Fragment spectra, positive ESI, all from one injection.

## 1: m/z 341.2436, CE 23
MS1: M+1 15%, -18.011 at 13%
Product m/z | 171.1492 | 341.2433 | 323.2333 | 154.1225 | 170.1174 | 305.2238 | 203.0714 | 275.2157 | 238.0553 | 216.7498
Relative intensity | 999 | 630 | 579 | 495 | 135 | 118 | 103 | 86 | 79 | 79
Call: C18H33N2O4+; most likely C18H32N2O4 as [M+H]+. No structure assigned. RT = 92 s.
Assigned peaks: 154.1225 = C9H16NO+; 170.1174 = C9H16NO2+; 171.1492 = C9H19N2O+; 323.2333 = C18H31N2O3+; 341.2433 = C18H33N2O4+ precursor

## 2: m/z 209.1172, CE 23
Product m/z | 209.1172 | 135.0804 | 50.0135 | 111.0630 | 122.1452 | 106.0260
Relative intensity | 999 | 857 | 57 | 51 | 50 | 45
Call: The ion is C12H17O3+. RT = 47 s.
Assigned peaks: 135.0804 = C9H11O+; 209.1172 = C12H17O3+ precursor

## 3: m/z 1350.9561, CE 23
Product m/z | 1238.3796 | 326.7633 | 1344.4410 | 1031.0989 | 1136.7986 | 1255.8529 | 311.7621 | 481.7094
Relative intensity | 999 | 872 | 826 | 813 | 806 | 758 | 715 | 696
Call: Unassigned. RT = 64 s

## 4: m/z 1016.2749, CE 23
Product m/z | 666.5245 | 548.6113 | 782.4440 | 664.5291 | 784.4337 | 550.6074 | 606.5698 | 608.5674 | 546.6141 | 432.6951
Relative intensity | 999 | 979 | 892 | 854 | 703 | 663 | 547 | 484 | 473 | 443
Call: No confident match or formula. RT = 90 s

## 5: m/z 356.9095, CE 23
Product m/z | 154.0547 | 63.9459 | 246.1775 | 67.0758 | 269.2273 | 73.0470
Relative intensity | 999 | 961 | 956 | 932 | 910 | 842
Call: No annotation. RT = 56 s

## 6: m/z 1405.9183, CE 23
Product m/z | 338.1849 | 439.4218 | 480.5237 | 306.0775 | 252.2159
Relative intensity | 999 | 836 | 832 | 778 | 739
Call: No annotation. RT = 19 s

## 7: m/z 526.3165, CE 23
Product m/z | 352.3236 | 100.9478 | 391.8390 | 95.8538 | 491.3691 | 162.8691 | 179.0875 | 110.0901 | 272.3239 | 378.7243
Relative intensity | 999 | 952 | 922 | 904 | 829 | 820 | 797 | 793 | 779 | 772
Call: Unassigned. RT = 27 s

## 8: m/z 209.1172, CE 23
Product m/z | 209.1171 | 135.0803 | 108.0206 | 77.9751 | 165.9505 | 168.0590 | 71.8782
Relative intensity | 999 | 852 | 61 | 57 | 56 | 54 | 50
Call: The ion is C12H17O3+. RT = 68 s.
Assigned peaks: 135.0803 = C9H11O+; 209.1171 = C12H17O3+ precursor

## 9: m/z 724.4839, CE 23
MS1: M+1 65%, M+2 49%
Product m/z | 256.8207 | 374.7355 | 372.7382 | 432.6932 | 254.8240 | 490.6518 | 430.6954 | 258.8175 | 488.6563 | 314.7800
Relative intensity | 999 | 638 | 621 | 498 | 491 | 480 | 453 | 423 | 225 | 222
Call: Unknown. RT = 93 s

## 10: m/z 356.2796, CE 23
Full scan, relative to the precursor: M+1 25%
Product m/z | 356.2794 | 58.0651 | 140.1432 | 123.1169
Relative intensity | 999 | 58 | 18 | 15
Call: C20H38NO4+; most likely C20H37NO4 as [M+H]+. No structure assigned. Class: Fatty Acyls. RT = 94 s.
Possible structures for C20H37NO4 [M+H]+ (probability): 11% COC(=O)CCCCCCCCC(=O)OC1CC(C)(C)NC(C)(C)C1 (in silico); 3% CCC(C)(CC(C)(C)C(=O)OC)C(=O)OC1CC(C)(C)NC(C)(C)C1; 86% other
Assigned peaks: 58.0651 = C3H8N+; 123.1169 = C9H15+; 140.1432 = C9H18N+; 356.2794 = C20H38NO4+ precursor

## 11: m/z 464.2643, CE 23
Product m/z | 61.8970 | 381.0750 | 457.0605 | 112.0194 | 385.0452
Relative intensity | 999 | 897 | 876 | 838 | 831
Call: No annotation. RT = 51 s

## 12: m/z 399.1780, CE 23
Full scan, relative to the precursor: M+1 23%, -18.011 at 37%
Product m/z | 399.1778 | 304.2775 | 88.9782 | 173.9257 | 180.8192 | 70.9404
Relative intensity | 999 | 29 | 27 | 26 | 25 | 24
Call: Unknown. RT = 35 s

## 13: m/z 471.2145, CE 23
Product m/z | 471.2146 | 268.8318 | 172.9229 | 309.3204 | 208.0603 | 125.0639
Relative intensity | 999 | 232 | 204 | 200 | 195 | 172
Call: No annotation. RT = 62 s

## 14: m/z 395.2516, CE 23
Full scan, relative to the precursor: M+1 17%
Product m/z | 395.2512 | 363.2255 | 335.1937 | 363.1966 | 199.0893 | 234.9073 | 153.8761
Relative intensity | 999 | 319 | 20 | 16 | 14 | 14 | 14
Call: The ion is C19H36N2NaO5+. Class: Carboxylic acids and derivatives. RT = 94 s.
Assigned peaks: 335.1937 = C16H28N2NaO4+; 363.2255 = C18H32N2NaO4+; 395.2512 = C19H36N2NaO5+ precursor

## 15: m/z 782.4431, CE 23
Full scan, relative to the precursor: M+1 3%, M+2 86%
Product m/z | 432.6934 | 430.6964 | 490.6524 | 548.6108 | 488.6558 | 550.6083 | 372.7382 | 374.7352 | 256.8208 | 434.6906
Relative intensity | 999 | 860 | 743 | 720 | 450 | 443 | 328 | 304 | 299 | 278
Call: No confident match or formula. RT = 86 s

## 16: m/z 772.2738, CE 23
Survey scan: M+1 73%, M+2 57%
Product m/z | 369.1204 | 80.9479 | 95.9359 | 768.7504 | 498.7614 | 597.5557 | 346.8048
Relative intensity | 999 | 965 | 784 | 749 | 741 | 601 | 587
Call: No annotation. RT = 28 s

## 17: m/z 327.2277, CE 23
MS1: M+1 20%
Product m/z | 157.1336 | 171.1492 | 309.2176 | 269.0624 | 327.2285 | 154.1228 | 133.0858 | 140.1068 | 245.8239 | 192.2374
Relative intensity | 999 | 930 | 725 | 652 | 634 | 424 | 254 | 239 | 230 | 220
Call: Best ion formula, uncertain: C17H31N2O4+. RT = 92 s.
Assigned peaks: 140.1068 = C8H14NO+; 154.1228 = C9H16NO+; 157.1336 = C8H17N2O+; 171.1492 = C9H19N2O+; 309.2176 = C17H29N2O3+; 327.2285 = C17H31N2O4+ precursor

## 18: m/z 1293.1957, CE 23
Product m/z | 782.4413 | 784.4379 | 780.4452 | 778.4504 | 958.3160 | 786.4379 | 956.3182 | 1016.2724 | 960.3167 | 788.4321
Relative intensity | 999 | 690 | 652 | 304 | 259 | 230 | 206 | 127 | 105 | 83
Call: No annotation. RT = 90 s

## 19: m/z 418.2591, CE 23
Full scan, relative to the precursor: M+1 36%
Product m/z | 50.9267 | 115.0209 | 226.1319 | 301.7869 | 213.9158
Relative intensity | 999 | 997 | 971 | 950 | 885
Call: Unknown. RT = 25 s

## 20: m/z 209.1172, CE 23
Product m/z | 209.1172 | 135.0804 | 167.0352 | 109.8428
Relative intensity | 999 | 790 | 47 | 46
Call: The ion is C12H17O3+. RT = 15 s.
Assigned peaks: 135.0804 = C9H11O+; 209.1172 = C12H17O3+ precursor

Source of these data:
Organism: Homo sapiens
Mass spectrometer: Thermo Orbitrap Exploris 240
Study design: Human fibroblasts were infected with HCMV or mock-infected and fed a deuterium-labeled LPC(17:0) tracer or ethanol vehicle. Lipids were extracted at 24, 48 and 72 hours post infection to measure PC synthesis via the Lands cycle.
Sample metadata: treatment: HCMV infection (TB40/E-GFP); material: cultured fibroblast cells; strain: HFF-hTERT fibroblasts; time: 48 hours post infection; chromatography: Reversed phase; Phenomenex Kinetex C18 (100 x 2.1mm,2.6um)
Data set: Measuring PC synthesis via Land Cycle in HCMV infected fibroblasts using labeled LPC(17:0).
